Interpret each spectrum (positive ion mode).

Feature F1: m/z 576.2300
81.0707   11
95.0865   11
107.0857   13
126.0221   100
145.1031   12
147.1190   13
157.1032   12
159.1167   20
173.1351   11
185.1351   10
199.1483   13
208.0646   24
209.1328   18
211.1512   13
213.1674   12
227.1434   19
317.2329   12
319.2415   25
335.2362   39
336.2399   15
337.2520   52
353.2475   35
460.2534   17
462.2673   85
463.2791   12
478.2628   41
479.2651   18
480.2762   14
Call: Peaks explained: 478.2628 C26H40NO5S+, 462.2673 C22H40NO9+, 353.2475 C24H33O2+, 337.2520 C24H33O+, 335.2362 C24H31O+, 126.0221 C2H8NO3S+. The ion is C26H42NO9S2+. Class: Steroids and steroid derivatives. Retention 221 s.

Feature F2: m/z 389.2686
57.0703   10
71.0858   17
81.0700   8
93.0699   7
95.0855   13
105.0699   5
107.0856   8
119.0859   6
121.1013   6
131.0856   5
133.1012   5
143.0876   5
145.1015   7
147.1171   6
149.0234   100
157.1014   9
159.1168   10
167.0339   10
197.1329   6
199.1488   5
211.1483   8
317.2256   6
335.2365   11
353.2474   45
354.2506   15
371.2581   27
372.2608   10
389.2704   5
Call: Main product ions: 371.2581 C24H35O3+, 353.2474 C24H33O2+, 149.0234 C8H5O3+, 71.0858 C5H11+. The ion is C24H37O4+. Retention 206 s.

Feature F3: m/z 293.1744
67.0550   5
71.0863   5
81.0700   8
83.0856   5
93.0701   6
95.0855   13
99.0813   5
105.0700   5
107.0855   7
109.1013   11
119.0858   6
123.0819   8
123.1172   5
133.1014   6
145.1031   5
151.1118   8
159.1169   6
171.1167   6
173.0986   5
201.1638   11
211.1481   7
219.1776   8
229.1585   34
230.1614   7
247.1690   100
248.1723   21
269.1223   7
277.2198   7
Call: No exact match. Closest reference: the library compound, CC(C(=O)O)=C1CCC2(C)CCC(O)C(C)C2C1=O ([M+H]+ 267.1591), shifted by +26.0157 (+C2H2). Likely C17H24O4, observed as [M+H]+. The link is tentative. Retention 213 s.

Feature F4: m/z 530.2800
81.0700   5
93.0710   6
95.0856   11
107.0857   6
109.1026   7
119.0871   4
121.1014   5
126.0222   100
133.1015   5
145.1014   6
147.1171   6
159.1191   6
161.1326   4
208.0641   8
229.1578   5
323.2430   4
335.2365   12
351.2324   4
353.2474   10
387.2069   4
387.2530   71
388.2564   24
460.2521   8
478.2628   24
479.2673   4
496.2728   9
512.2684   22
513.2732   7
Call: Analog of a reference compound (CC(CCC(=O)NCCS(=O)(=O)O)C1CCC2C3C=CC4CC(=O)CCC4(C)C3CC(O)C12C); mass difference +34.0055, +H2O2. That gives C26H43NO8S ([M+H]+). Likely change: two hydroxyls across a double bond. The link is tentative. Retention 208 s.

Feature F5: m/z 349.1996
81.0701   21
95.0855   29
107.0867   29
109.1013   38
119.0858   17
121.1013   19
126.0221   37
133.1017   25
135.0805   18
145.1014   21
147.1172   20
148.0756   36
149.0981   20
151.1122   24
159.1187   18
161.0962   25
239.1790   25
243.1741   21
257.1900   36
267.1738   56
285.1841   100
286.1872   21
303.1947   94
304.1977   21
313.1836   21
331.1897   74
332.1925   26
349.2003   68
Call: Main product ions: 331.1897 C20H27O4+, 303.1947 C19H27O3+, 285.1841 C19H25O2+. Ion C20H29O5+, likely [M+H]+ of C20H28O5; structure open. Class: Prenol lipids. Retention 203 s.

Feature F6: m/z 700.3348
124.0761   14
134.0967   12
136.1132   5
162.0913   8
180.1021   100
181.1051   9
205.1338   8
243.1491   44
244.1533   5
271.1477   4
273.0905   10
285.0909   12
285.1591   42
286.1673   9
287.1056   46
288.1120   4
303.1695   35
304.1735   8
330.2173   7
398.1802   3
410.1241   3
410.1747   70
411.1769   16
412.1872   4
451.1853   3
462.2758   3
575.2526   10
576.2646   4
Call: Main product ions: 410.1747 C19H28N3O5S+, 303.1695 C17H23N2O3+, 243.1491 C15H19N2O+, 180.1021 C10H14NO2+, 134.0967 C9H12N+, 124.0761 C7H10NO+. Ion C35H50N5O8S+, likely [M+H]+ of C35H49N5O8S; structure open. Retention 217 s.
Candidates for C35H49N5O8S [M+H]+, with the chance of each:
CCC1=C(C)C(Cc2[nH]c(Cc3[nH]c(CC4NC(=O)C(C)=C4CC)c(C)c3CCC(=O)O)c(CCC(=O)NCCS(=O)(=O)O)c2C)NC1=O (in silico) 0.06
CCC1=C(C)C(Cc2[nH]c(Cc3[nH]c(CC4NC(=O)C(C)=C4CC)c(C)c3CCC(=O)NCCS(=O)(=O)O)c(CCC(=O)O)c2C)NC1=O (in silico) 0.05
none of these 0.89

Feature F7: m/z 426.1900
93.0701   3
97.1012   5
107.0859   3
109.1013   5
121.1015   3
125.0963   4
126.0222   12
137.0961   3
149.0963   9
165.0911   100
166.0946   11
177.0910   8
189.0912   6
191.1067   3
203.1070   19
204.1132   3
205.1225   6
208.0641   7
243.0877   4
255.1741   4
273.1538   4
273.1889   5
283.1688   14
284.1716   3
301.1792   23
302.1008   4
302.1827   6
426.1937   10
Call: Not annotated. Retention 204 s.

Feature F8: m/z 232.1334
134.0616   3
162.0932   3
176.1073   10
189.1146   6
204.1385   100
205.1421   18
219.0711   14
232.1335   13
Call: The ion is C14H18NO2+. Retention 221 s.

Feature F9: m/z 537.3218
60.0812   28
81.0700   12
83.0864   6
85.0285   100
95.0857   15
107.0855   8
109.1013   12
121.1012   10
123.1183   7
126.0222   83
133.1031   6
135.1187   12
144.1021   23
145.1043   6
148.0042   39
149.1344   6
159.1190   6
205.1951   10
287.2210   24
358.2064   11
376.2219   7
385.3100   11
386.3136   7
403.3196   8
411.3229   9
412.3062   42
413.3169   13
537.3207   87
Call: Ion C25H49N2O8S+, likely [M+H]+ of C25H48N2O8S; structure open. Class: Fatty Acyls. Retention 227 s.
Candidates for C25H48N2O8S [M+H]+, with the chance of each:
C[N+](C)(C)CC(CC(=O)[O-])OC(=O)CCCCCCCCCCCCCCC(=O)NCCS(=O)(=O)O (in silico) 0.21
none of these 0.79

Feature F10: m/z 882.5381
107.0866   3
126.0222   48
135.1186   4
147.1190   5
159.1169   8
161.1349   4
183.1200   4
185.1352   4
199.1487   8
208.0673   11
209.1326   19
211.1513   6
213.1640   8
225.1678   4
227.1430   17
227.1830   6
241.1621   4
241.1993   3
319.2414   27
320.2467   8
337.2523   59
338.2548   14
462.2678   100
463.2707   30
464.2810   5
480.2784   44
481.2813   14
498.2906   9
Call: Not annotated. Retention 219 s.

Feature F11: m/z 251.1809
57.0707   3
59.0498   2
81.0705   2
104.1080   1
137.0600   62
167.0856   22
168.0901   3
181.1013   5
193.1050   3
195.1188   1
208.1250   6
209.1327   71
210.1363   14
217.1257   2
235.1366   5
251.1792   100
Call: Unassigned. Retention 216 s.

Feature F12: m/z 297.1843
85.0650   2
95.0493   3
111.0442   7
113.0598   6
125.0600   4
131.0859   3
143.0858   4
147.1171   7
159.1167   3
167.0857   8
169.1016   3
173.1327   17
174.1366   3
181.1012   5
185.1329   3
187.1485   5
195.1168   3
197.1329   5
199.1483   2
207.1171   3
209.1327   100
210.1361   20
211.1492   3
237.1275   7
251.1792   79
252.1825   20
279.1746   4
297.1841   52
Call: Main product ions: 251.1792 C19H23+, 209.1327 C16H17+. Ion C20H25O2+, likely [M+H]+ of C20H24O2; structure open. Retention 216 s.
Candidates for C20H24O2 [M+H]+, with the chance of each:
CC(C)c1ccc2c(c1)CCC1C3=C(CCC21C)C(=O)OC3 0.44
none of these 0.56

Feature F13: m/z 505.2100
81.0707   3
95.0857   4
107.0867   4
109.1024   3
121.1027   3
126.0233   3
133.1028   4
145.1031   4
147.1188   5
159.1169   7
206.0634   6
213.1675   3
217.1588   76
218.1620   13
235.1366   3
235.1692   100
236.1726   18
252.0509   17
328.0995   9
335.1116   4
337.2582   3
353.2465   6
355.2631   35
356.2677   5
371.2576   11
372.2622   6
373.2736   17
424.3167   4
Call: No annotation. Retention 227 s.

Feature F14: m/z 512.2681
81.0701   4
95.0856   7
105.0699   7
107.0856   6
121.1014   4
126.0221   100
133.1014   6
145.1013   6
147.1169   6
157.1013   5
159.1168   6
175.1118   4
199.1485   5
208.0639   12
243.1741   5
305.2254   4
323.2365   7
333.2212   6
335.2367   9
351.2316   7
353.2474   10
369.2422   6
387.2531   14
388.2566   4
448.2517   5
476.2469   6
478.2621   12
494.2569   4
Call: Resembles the [M+H]+ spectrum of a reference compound (CC(CCC(=O)NCCS(=O)(=O)O)C1CCC2C3C=CC4CC(=O)CCC4(C)C3CC(O)C12C, m/z 496.2727); the precursor differs by +O. Likely C26H41NO7S, observed as [M+H]+. The formula is firmer than the structure. Retention 208 s.

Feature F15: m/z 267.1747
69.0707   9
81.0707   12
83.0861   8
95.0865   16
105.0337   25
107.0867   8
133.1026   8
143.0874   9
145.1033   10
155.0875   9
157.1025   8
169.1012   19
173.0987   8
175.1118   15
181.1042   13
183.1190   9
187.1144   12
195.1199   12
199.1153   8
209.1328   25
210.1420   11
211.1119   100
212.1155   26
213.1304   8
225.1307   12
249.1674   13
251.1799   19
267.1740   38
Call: The ion is C19H23O+. Retention 209 s.

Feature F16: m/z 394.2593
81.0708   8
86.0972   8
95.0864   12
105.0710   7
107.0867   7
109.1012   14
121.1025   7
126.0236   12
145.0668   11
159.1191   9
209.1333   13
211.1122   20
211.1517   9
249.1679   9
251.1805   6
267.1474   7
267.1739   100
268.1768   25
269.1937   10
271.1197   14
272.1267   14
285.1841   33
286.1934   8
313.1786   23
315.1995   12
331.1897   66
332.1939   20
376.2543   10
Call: Assigned ions: 331.1897 C20H27O4+, 267.1739 C19H23O+. The ion is C22H36NO5+. Class: Prenol lipids. Retention 211 s.

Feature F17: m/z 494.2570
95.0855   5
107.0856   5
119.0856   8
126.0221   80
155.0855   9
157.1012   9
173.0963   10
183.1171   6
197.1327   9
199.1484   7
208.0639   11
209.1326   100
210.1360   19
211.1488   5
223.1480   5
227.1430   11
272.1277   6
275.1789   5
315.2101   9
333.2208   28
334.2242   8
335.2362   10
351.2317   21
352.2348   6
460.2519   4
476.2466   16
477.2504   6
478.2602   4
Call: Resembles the [M+H]+ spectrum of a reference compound (CC(CCC(=O)NCCS(=O)(=O)O)C1CCC2C3C=CC4CC(=O)CCC4(C)C3CC(O)C12C, m/z 496.2727); the precursor differs by -H2. Formula C26H39NO6S, [M+H]+. The link is tentative. Retention 213 s.

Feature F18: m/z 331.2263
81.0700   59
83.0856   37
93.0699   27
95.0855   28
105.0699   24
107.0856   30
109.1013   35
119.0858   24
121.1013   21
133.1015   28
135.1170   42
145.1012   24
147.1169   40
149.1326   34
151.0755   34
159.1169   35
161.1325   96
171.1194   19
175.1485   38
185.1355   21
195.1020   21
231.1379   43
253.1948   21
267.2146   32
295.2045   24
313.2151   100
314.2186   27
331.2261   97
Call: Level 3: related to the [M+H-H2O]+ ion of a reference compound, CC(CC(=O)O)C1CCC2C3CC(O)C4CC(O)CCC4(C)C3CCC12C, with -C2H6 (-30.0470 Da). That gives C21H31O3+. The scaffold is a hypothesis. Retention 217 s.

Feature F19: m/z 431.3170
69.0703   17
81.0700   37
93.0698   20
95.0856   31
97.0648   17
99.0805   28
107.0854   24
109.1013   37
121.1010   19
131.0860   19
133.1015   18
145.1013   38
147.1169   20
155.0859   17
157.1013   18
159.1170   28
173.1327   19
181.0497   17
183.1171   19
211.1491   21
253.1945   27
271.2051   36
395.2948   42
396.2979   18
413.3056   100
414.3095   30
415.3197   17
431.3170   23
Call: The ion is C27H43O4+. Retention 220 s.

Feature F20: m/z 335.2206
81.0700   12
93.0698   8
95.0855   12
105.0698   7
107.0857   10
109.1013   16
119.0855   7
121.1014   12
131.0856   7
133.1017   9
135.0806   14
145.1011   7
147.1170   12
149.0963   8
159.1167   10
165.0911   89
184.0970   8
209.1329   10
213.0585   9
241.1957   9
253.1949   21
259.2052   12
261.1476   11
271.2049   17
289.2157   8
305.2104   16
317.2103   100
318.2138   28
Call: Main product ions: 317.2103 C20H29O3+, 165.0911 C10H13O2+. The ion is C20H31O4+. Retention 205 s.

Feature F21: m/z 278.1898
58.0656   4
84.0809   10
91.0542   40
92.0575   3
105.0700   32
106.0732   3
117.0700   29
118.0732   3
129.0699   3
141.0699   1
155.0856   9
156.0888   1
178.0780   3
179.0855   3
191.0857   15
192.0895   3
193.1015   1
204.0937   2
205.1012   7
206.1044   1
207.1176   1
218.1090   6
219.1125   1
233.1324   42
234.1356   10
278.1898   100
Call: Fragment formulas: 233.1324 C18H17+, 91.0542 C7H7+. [M+H]+ of Amitriptyline (C20H23N); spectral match. CN(C)CCC=C1c2ccccc2CCc2ccccc21. (Benzenoids / Dibenzocycloheptenes). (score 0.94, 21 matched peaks). Retention 228 s.

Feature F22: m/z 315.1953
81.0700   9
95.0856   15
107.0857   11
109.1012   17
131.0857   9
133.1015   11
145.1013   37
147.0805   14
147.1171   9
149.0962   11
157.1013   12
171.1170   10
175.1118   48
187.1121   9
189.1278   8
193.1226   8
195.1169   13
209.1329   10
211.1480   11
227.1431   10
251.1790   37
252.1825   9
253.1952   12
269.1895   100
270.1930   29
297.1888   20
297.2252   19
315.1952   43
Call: The ion is C20H27O3+. Retention 210 s.

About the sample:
Sample origin: Mus musculus
Mass spectrometer: Q Exactive
Material: feces
Method: RPLC positive mode Q Exactive
Treatment: air (control)
Time: age 11 weeks
Medium: high-fat diet
Health: healthy
Genotype: Ldlr knockout
Study: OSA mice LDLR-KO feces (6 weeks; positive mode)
